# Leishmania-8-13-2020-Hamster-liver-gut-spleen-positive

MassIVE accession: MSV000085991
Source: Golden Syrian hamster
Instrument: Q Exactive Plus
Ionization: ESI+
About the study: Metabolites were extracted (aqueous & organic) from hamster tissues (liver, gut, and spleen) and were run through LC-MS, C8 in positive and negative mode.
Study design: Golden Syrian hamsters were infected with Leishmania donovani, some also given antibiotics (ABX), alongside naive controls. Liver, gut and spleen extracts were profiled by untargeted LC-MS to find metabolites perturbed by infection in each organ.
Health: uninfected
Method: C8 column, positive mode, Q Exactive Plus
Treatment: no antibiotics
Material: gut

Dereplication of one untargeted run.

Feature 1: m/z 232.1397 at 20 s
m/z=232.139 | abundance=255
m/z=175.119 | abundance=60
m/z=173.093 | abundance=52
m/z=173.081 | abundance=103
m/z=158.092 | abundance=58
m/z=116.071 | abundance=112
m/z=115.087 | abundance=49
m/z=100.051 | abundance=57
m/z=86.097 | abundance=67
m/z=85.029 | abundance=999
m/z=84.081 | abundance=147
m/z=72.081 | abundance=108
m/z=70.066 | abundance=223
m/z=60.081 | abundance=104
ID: Ion C8H18N5O3+, likely [M+H]+ of C8H17N5O3; structure open.
Chance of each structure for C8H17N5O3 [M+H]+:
Gly-Arg, N=C(N)NCCCC(NC(=O)CN)C(=O)O, p=47%
Arginylglycine, N=C(N)NCCCC(N)C(=O)NCC(=O)O, p=4%
other, p=49%
Annotated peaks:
60.081: C3H10N+
70.066: C4H8N+
72.081: C4H10N+
84.081: C5H10N+
85.029: C4H5O2+
86.097: C5H12N+
100.051: C3H6N3O+
115.087: C5H11N2O+
116.071: C5H10NO2+
158.092: C6H12N3O2+
173.093: C7H13N2O3+
175.119: C6H15N4O2+
232.139: precursor

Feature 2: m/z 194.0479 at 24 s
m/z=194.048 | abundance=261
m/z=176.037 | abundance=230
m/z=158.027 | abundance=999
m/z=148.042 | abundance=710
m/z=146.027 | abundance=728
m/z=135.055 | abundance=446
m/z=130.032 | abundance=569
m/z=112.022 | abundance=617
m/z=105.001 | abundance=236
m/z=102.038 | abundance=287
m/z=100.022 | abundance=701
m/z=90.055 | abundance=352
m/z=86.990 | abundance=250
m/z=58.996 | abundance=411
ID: Ion C6H12NO4S+, likely [M+H]+ of C6H11NO4S; structure open. Class: Carboxylic acids and derivatives.
Chance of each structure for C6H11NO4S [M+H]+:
2-(1,2-dihydroxyethyl)-1,3-thiazolidine-4-carboxylic acid, O=C(O)C1CSC(C(O)CO)N1, p=11%
other, p=89%
Annotated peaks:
58.996: C2H3S+
86.990: C3H3OS+
90.055: C3H8NO2+
100.022: C4H6NS+
102.038: C4H8NS+
105.001: C3H5O2S+
112.022: C5H6NS+
130.032: C5H8NOS+
146.027: C5H8NO2S+
148.042: C5H10NO2S+
158.027: C6H8NO2S+
176.037: C6H10NO3S+
194.048: precursor

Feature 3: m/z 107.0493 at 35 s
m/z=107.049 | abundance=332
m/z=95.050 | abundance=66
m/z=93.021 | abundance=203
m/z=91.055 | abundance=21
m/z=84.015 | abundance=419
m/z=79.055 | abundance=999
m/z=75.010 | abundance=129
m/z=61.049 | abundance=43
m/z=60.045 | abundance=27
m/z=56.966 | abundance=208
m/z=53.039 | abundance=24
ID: Composition C7H7O+; not identified further.
Annotated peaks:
79.055: C6H7+

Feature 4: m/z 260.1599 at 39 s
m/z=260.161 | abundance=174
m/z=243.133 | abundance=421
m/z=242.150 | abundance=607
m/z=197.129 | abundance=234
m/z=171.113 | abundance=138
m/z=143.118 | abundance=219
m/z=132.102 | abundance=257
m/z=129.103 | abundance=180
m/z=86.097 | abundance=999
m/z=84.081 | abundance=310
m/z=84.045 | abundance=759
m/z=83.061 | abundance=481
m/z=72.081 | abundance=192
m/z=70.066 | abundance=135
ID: Ion C11H22N3O4+, likely [M+H]+ of C11H21N3O4; structure open.
Chance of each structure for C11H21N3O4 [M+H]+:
Gln-Ile, CCC(C)C(NC(=O)C(N)CCC(N)=O)C(=O)O, p=13%
Gln-Leu, CC(C)CC(NC(=O)C(N)CCC(N)=O)C(=O)O, p=4%
other, p=83%
Annotated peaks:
70.066: C4H8N+
72.081: C4H10N+
83.061: C4H7N2+
84.045: C4H6NO+
84.081: C5H10N+
86.097: C5H12N+
129.103: C6H13N2O+
132.102: C6H14NO2+
143.118: C7H15N2O+
171.113: C8H15N2O2+
197.129: C10H17N2O2+
242.150: C11H20N3O3+
243.133: C11H19N2O4+
260.161: precursor

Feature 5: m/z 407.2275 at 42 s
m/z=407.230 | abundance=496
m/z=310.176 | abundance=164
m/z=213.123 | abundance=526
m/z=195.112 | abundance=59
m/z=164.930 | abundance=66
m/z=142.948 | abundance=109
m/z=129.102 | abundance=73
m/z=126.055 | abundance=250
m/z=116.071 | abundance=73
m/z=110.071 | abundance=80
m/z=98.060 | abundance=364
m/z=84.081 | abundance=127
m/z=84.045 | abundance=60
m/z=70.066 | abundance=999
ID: Ion C20H31N4O5+, likely [M+H]+ of C20H30N4O5; structure open.
Chance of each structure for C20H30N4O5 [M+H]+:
O=C(O)C1CCCN1C(=O)C1CCCN1C(=O)C1CCCN1C(=O)C1CCCN1 (in silico), p=22%
O=C(OC(=O)C1CCCN1C(=O)C1CCCN1)C1CCCN1C(=O)C1CCCN1, p=3%
other, p=75%
Annotated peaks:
70.066: C4H8N+
84.045: C4H6NO+
84.081: C5H10N+
98.060: C5H8NO+
110.071: C5H8N3+
116.071: C5H10NO2+
126.055: C6H8NO2+
129.102: C6H13N2O+
213.123: C10H17N2O3+
310.176: C15H24N3O4+
407.230: precursor

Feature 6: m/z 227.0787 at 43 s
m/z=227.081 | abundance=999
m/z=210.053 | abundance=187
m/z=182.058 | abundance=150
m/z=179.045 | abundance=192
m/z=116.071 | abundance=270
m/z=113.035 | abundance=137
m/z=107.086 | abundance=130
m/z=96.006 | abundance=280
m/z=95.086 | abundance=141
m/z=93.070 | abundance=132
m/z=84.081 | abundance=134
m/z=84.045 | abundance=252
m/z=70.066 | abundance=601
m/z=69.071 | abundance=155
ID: Ion C11H12N2NaO2+, likely [M+Na]+ of C11H12N2O2; structure open.
Chance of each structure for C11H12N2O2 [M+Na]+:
Tryptophan, NC(Cc1c[nH]c2ccccc12)C(=O)O, p=29%
other, p=71%
Annotated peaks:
69.071: C5H9+
70.066: C4H8N+
84.045: C4H6NO+
84.081: C5H10N+
93.070: C7H9+
95.086: C7H11+
96.006: C2H3NNaO2+
107.086: C8H11+
113.035: C4H5N2O2+
116.071: C5H10NO2+
182.058: C10H9NNaO+
210.053: C11H9NNaO2+
227.081: precursor

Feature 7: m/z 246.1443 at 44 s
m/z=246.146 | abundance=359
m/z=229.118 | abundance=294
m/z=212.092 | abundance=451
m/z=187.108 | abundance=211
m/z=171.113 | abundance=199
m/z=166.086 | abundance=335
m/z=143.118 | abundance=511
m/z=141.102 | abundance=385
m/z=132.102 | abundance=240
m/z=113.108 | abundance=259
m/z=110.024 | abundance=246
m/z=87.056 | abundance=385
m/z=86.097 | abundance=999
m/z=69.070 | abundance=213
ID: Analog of aspartylleucine (CC(C)CC(NC(=O)C(N)CC(=O)O)C(=O)O); mass difference -0.9840, +HN -O. That gives C10H19N3O4 ([M+H]+). The scaffold is a hypothesis.
Annotated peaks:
69.070: C5H9+
86.097: C5H12N+
87.056: C3H7N2O+
110.024: C5H4NO2+
113.108: C6H13N2+
132.102: C6H14NO2+
141.102: C7H13N2O+
143.118: C7H15N2O+
166.086: C9H12NO2+
187.108: C8H15N2O3+
229.118: C10H17N2O4+
246.146: precursor

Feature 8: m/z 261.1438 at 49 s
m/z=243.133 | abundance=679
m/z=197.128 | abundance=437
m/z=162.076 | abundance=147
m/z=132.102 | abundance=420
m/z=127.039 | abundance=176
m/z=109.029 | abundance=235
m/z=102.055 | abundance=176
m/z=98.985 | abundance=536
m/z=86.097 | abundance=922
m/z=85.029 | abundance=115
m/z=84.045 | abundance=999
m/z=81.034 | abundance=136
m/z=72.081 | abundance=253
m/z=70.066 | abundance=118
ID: Ion C11H21N2O5+, likely [M+H]+ of C11H20N2O5; structure open. Class: Carboxylic acids and derivatives.
Chance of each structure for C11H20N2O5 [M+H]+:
glutamylisoleucine, CCC(C)C(NC(=O)C(N)CCC(=O)O)C(=O)O, p=10%
Glu-Leu, CC(C)CC(NC(=O)C(N)CCC(=O)O)C(=O)O, p=7%
other, p=83%
Annotated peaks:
70.066: C4H8N+
72.081: C4H10N+
81.034: C5H5O+
84.045: C4H6NO+
85.029: C4H5O2+
86.097: C5H12N+
102.055: C4H8NO2+
109.029: C6H5O2+
127.039: C6H7O3+
132.102: C6H14NO2+
162.076: C6H12NO4+
197.128: C10H17N2O2+

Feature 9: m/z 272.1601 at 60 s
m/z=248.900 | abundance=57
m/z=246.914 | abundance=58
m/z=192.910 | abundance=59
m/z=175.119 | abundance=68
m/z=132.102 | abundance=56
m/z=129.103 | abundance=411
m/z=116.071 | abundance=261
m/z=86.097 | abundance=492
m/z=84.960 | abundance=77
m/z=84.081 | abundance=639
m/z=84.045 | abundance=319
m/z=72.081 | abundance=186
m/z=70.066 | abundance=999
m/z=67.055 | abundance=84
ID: Ion C12H22N3O4+, likely [M+H]+ of C12H21N3O4; structure open.
Annotated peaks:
67.055: C5H7+
70.066: C4H8N+
72.081: C4H10N+
84.045: C4H6NO+
84.081: C5H10N+
86.097: C5H12N+
116.071: C5H10NO2+
129.103: C6H13N2O+
132.102: C6H14NO2+

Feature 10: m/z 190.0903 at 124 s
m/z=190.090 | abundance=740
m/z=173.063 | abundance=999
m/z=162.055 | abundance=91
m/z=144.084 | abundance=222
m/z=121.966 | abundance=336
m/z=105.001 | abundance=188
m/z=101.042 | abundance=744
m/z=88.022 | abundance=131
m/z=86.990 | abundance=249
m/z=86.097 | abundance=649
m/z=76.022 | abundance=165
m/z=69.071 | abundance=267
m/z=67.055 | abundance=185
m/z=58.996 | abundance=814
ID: Ion C8H16NO2S+, likely [M+H]+ of C8H15NO2S; structure open.
Chance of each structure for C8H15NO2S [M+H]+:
2-(2-methylpropyl)-1,3-thiazolidine-4-carboxylic acid, CC(C)CC1NC(C(=O)O)CS1, p=35%
2-butyl-1,3-thiazolidine-4-carboxylic acid, CCCCC1NC(C(=O)O)CS1, p=17%
2-butan-2-yl-1,3-thiazolidine-4-carboxylic acid, CCC(C)C1NC(C(=O)O)CS1, p=3%
other, p=45%
Annotated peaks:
58.996: C2H3S+
67.055: C5H7+
69.071: C5H9+
76.022: C2H6NS+
86.097: C5H12N+
86.990: C3H3OS+
88.022: C3H6NS+
101.042: C5H9S+
105.001: C3H5O2S+
144.084: C7H14NS+
173.063: C8H13O2S+
190.090: precursor

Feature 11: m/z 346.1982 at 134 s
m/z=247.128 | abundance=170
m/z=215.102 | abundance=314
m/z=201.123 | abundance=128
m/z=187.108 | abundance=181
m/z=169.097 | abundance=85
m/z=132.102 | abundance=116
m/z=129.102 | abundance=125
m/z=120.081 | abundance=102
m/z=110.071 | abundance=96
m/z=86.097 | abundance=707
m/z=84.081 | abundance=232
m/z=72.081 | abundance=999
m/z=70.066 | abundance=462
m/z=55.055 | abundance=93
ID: Ion C15H28N3O6+, likely [M+H]+ of C15H27N3O6; structure open.
Chance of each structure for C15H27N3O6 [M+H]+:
Val-Asp-Ile, CCC(C)C(NC(=O)C(CC(=O)O)NC(=O)C(N)C(C)C)C(=O)O, p=9%
Val-Asp-Leu, CC(C)CC(NC(=O)C(CC(=O)O)NC(=O)C(N)C(C)C)C(=O)O, p=7%
other, p=84%
Annotated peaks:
55.055: C4H7+
70.066: C4H8N+
72.081: C4H10N+
84.081: C5H10N+
86.097: C5H12N+
110.071: C5H8N3+
120.081: C8H10N+
129.102: C6H13N2O+
132.102: C6H14NO2+
169.097: C8H13N2O2+
187.108: C8H15N2O3+
201.123: C9H17N2O3+
215.102: C9H15N2O4+
247.128: C10H19N2O5+

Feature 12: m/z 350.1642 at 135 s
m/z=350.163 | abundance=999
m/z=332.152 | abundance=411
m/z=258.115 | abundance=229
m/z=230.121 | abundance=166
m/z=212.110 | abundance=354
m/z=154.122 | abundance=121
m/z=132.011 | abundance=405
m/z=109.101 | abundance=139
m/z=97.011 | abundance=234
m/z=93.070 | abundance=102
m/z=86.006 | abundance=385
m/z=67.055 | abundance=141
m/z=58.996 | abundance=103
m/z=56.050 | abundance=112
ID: Ion C15H28NO6S+, likely [M+H]+ of C15H27NO6S; structure open.
Chance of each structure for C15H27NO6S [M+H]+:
O=C(CCCCCCCC1NC(C(=O)O)CS1)OCC(O)CO (in silico), p=21%
other, p=79%
Annotated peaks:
56.050: C3H6N+
58.996: C2H3S+
67.055: C5H7+
86.006: C3H4NS+
93.070: C7H9+
97.011: C5H5S+
109.101: C8H13+
132.011: C4H6NO2S+
154.122: C9H16NO+
212.110: C11H18NOS+
230.121: C11H20NO2S+
258.115: C12H20NO3S+
332.152: C15H26NO5S+
350.163: precursor

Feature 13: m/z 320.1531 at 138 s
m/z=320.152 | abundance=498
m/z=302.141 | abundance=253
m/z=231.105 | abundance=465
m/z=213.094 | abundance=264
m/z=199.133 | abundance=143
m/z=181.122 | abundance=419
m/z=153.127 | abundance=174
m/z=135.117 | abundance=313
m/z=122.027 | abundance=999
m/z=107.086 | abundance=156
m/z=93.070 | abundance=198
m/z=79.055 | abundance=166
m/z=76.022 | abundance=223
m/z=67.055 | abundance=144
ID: Ion C14H26NO5S+, likely [M+H]+ of C14H25NO5S; structure open. Class: Carboxylic acids and derivatives.
Chance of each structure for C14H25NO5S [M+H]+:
NC(CSC(CC=O)CCCCCCCC(=O)O)C(=O)O (in silico), p=8%
NC(CSCCC(=O)CCCCCCCC(=O)O)C(=O)O (in silico), p=5%
other, p=87%
Annotated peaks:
67.055: C5H7+
76.022: C2H6NS+
79.055: C6H7+
93.070: C7H9+
107.086: C8H11+
122.027: C3H8NO2S+
135.117: C10H15+
153.127: C10H17O+
181.122: C11H17O2+
199.133: C11H19O3+
213.094: C11H17O2S+
231.105: C11H19O3S+
302.141: C14H24NO4S+
320.152: precursor

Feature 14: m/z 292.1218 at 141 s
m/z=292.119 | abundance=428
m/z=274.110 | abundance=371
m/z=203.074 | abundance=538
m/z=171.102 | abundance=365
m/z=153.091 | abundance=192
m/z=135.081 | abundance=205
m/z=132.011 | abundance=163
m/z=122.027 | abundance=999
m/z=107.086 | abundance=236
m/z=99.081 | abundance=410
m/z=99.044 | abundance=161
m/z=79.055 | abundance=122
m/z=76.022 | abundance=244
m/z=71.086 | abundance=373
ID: Ion C12H22NO5S+, likely [M+H]+ of C12H21NO5S; structure open. Class: Carboxylic acids and derivatives.
Annotated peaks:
71.086: C5H11+
76.022: C2H6NS+
79.055: C6H7+
99.044: C5H7O2+
99.081: C6H11O+
107.086: C8H11+
122.027: C3H8NO2S+
132.011: C4H6NO2S+
135.081: C9H11O+
153.091: C9H13O2+
171.102: C9H15O3+
203.074: C9H15O3S+
274.110: C12H20NO4S+
292.119: precursor

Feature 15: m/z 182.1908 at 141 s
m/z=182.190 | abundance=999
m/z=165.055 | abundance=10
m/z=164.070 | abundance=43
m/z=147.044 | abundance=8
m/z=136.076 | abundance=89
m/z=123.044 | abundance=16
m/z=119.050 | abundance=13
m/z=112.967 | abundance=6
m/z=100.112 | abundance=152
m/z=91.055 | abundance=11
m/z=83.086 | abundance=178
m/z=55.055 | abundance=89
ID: Composition C12H24N+; not identified further.
Annotated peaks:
55.055: C4H7+
83.086: C6H11+
100.112: C6H14N+
182.190: precursor

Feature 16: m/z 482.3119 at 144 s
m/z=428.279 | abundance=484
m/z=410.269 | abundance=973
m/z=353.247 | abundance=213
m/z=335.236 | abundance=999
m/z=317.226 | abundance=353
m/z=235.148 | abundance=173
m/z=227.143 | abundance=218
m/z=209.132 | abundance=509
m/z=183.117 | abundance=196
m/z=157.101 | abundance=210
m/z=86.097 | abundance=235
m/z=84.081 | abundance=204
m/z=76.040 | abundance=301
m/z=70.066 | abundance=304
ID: Ion C26H44NO7+, likely [M+H]+ of C26H43NO7; structure open.
Annotated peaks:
70.066: C4H8N+
76.040: C2H6NO2+
84.081: C5H10N+
86.097: C5H12N+
157.101: C12H13+
183.117: C14H15+
209.132: C16H17+
227.143: C16H19O+
235.148: C18H19+
317.226: C24H29+
335.236: C24H31O+
353.247: C24H33O2+
410.269: C26H36NO3+

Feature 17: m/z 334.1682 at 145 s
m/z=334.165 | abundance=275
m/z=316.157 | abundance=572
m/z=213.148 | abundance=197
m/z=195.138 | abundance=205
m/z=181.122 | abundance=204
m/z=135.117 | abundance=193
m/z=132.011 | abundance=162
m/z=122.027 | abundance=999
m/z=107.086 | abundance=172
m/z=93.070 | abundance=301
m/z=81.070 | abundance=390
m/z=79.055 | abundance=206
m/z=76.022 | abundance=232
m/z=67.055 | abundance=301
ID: Ion C15H28NO5S+, likely [M+H]+ of C15H27NO5S; structure open.
Chance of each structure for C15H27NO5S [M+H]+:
O=C(O)CCCCCCCCCCC(=O)NC(CS)C(=O)O (in silico), p=13%
other, p=87%
Annotated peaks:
67.055: C5H7+
76.022: C2H6NS+
79.055: C6H7+
81.070: C6H9+
93.070: C7H9+
107.086: C8H11+
122.027: C3H8NO2S+
132.011: C4H6NO2S+
135.117: C10H15+
181.122: C11H17O2+
195.138: C12H19O2+
213.148: C12H21O3+
316.157: C15H26NO4S+

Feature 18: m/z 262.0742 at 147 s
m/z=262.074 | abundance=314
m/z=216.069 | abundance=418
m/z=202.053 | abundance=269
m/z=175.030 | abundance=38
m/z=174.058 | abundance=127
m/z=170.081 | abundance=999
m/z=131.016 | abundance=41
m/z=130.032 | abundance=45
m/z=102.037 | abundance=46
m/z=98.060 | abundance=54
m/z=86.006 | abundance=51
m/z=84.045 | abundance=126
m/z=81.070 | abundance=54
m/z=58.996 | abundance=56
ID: Composition C10H16NO5S+; not identified further.
Chance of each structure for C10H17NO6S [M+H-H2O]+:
O=C(O)CCCC(NC(CCS)C(=O)O)C(=O)O, p=6%
CSCCC(NC(CCC(=O)O)C(=O)O)C(=O)O, p=4%
other, p=90%
Annotated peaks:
58.996: C2H3S+
81.070: C6H9+
84.045: C4H6NO+
86.006: C3H4NS+
98.060: C5H8NO+
102.037: C4H8NS+
130.032: C5H8NOS+
131.016: C5H7O2S+
170.081: C8H12NO3+
174.058: C7H12NO2S+
202.053: C8H12NO3S+
216.069: C9H14NO3S+
262.074: precursor

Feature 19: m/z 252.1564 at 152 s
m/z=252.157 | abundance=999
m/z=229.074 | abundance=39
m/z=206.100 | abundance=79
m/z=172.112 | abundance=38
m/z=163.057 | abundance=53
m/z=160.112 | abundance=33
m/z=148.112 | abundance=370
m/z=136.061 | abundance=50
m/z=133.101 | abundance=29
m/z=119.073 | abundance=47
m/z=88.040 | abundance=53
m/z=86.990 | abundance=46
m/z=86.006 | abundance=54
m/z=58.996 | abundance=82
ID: Ion C12H23NNaO3+, likely [M+Na]+ of C12H23NO3; structure open. Another ion of the same compound would help confirm this.
Annotated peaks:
88.040: C3H6NO2+
119.073: C8H9N+•
133.101: C10H13+
148.112: C10H14N+
160.112: C11H14N+
252.157: precursor

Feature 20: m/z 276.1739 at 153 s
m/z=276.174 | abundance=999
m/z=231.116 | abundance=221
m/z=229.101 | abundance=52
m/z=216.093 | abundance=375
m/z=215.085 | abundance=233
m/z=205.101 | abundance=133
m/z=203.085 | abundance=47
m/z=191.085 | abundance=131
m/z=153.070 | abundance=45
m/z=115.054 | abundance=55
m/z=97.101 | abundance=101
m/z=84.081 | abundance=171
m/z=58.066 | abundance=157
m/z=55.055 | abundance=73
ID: [M+H]+, C20H21N, c1ccc2c(c1)C(=CCCN(C)C)c1ccccc1C=C2, cyclobenzaprine [level 2].
Annotated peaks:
58.066: C3H8N+ dimethyliminium
84.081: C5H10N+
115.054: C9H7+
153.070: C12H9+
191.085: C15H11+
203.085: C16H11+ from *C=C1c2ccccc2C=Cc2ccccc21
205.101: C16H13+ from *C=C1c2ccccc2C=Cc2ccccc21
216.093: C17H12+•
231.116: C18H15+
276.174: precursor

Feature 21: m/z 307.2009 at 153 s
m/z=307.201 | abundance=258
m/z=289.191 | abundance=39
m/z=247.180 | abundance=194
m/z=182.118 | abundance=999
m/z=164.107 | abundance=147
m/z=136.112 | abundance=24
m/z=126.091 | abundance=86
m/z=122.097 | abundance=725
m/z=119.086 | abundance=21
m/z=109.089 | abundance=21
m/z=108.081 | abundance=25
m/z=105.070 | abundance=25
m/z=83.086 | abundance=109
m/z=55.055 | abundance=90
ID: Ion formula probably C17H27N2O3+.
Annotated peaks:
55.055: C4H7+
83.086: C6H11+
122.097: C8H12N+
126.091: C7H12NO+
164.107: C10H14NO+
182.118: C10H16NO2+
247.180: C15H23N2O+
307.201: precursor

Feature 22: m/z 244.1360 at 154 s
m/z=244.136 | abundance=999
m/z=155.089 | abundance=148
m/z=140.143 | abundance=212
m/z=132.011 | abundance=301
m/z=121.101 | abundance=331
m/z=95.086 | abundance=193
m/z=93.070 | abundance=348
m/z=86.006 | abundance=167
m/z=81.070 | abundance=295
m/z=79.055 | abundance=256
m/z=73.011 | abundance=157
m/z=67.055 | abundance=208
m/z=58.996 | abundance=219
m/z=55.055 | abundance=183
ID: Ion C12H22NO2S+, likely [M+H]+ of C12H21NO2S; structure open. Class: Carboxylic acids and derivatives.
Chance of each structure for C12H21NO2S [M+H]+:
CCCCCC=CCC1NC(C(=O)O)CS1 (in silico), p=17%
CC(C)=CCCC(C)C1NC(C(=O)O)CS1, p=4%
other, p=79%
Annotated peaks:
55.055: C4H7+
58.996: C2H3S+
67.055: C5H7+
73.011: C3H5S+
79.055: C6H7+
81.070: C6H9+
86.006: C3H4NS+
93.070: C7H9+
95.086: C7H11+
121.101: C9H13+
132.011: C4H6NO2S+
140.143: C9H18N+
155.089: C9H15S+
244.136: precursor

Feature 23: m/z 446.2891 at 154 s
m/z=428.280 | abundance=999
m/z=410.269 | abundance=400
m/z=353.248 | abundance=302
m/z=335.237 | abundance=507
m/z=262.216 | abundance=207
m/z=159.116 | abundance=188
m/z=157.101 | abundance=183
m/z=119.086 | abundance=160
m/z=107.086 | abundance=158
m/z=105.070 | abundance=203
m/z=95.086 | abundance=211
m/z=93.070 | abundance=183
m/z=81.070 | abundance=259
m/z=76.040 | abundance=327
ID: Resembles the [M+H]+ spectrum of glycodeoxycholic acid (CC(CCC(=O)NCC(=O)O)C1CCC2C3CCC4CC(O)CCC4(C)C3CC(O)C12C, m/z 450.3214); the precursor differs by -H4. That gives C26H39NO5 ([M+H]+). The link is tentative.
Annotated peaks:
76.040: C2H6NO2+
81.070: C6H9+
93.070: C7H9+
95.086: C7H11+
105.070: C8H9+
107.086: C8H11+
119.086: C9H11+
157.101: C12H13+
335.237: C24H31O+
410.269: C26H36NO3+
428.280: C26H38NO4+

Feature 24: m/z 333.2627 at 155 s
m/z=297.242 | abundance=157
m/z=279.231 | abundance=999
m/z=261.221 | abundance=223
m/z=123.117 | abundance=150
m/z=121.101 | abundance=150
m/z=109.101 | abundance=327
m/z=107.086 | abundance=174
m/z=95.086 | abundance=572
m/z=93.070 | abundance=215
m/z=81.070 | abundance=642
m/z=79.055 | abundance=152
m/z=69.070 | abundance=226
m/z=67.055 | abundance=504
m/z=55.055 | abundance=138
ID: Ion C18H37O5+, likely [M+H]+ of C18H36O5; structure open.
Chance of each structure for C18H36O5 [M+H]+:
CCCCCC(O)C(O)CC(O)CCCCCCCCC(=O)O (in silico), p=5%
9,10,13-trihydroxystearic acid, CCCCCC(O)CCC(O)C(O)CCCCCCCC(=O)O, p=4%
9,12,13-trihydroxyoctadecanoic acid, CCCCCC(O)C(O)CCC(O)CCCCCCCC(=O)O (in silico), p=3%
other, p=88%
Annotated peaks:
55.055: C4H7+
67.055: C5H7+
69.070: C5H9+
79.055: C6H7+
81.070: C6H9+
93.070: C7H9+
95.086: C7H11+
107.086: C8H11+
109.101: C8H13+
121.101: C9H13+
123.117: C9H15+
261.221: C18H29O+
279.231: C18H31O2+
297.242: C18H33O3+

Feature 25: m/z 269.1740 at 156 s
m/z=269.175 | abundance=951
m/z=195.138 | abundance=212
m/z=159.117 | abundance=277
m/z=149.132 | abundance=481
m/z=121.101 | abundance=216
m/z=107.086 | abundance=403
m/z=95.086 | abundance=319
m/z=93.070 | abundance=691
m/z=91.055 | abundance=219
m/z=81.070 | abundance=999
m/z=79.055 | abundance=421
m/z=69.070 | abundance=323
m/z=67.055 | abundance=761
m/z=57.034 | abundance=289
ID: Composition C15H25O4+; not identified further.
Annotated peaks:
57.034: C3H5O+
67.055: C5H7+
69.070: C5H9+
79.055: C6H7+
81.070: C6H9+
91.055: C7H7+
93.070: C7H9+
95.086: C7H11+
107.086: C8H11+
121.101: C9H13+
149.132: C11H17+
159.117: C12H15+
195.138: C12H19O2+
269.175: precursor

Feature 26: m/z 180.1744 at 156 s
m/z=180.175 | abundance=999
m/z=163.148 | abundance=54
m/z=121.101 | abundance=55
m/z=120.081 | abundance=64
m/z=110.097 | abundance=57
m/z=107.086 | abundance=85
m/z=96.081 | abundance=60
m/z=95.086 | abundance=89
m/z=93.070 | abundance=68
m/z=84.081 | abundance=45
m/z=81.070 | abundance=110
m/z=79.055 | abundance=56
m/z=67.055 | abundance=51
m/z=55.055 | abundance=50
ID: Composition C12H22N+; not identified further. May be an in-source fragment.
Annotated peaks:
55.055: C4H7+
67.055: C5H7+
79.055: C6H7+
81.070: C6H9+
84.081: C5H10N+
93.070: C7H9+
95.086: C7H11+
96.081: C6H10N+
107.086: C8H11+
110.097: C7H12N+
121.101: C9H13+
163.148: C12H19+
180.175: precursor

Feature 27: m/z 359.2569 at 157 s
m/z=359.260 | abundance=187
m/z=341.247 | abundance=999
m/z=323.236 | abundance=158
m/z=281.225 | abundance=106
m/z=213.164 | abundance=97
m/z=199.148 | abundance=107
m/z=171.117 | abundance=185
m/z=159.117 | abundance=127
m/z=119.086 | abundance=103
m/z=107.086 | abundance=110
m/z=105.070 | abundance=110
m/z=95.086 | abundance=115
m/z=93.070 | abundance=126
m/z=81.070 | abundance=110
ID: Composition C23H35O3+; not identified further.
Annotated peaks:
81.070: C6H9+
93.070: C7H9+
95.086: C7H11+
105.070: C8H9+
107.086: C8H11+
119.086: C9H11+
159.117: C12H15+
171.117: C13H15+
199.148: C15H19+
213.164: C16H21+
341.247: C23H33O2+
359.260: precursor

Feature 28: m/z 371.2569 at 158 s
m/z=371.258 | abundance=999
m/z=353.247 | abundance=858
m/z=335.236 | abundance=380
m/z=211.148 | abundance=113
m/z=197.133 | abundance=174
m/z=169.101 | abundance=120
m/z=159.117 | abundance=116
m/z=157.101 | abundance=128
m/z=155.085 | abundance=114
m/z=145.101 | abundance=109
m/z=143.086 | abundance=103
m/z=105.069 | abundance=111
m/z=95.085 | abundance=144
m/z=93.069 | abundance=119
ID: Composition C24H35O3+; not identified further. Class: Steroids and steroid derivatives.
Annotated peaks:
143.086: C11H11+
145.101: C11H13+
155.085: C12H11+
157.101: C12H13+
159.117: C12H15+
169.101: C13H13+
197.133: C15H17+
211.148: C16H19+
335.236: C24H31O+
353.247: C24H33O2+
371.258: precursor

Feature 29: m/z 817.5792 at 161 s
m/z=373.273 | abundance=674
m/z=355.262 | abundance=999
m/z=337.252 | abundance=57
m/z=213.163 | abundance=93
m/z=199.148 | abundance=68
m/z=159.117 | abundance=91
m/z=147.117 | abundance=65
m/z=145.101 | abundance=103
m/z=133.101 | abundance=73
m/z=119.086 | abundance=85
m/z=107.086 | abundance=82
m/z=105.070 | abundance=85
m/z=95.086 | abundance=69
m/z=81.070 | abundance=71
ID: Composition C48H81O10+; not identified further.
Chance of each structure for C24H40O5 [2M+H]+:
cholic acid, CC(CCC(=O)O)C1CCC2C3C(O)CC4CC(O)CCC4(C)C3CC(O)C12C, p=30%
other, p=70%
Annotated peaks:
81.070: C6H9+
95.086: C7H11+
105.070: C8H9+
107.086: C8H11+
119.086: C9H11+
133.101: C10H13+
145.101: C11H13+
147.117: C11H15+
159.117: C12H15+
199.148: C15H19+
213.163: C16H21+
337.252: C24H33O+
355.262: C24H35O2+
373.273: C24H37O3+

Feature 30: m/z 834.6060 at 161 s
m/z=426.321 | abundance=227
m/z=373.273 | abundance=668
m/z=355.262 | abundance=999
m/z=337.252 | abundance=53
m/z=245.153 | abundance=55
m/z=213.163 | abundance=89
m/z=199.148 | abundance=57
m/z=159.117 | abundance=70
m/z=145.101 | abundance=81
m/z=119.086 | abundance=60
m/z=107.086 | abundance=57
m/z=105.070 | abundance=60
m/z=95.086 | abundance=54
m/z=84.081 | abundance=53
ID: Composition C48H84NO10+; not identified further.
Annotated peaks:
95.086: C7H11+
105.070: C8H9+
107.086: C8H11+
119.086: C9H11+
145.101: C11H13+
159.117: C12H15+
199.148: C15H19+
213.163: C16H21+
245.153: C16H21O2+
337.252: C24H33O+
355.262: C24H35O2+
373.273: C24H37O3+
426.321: C24H44NO5+
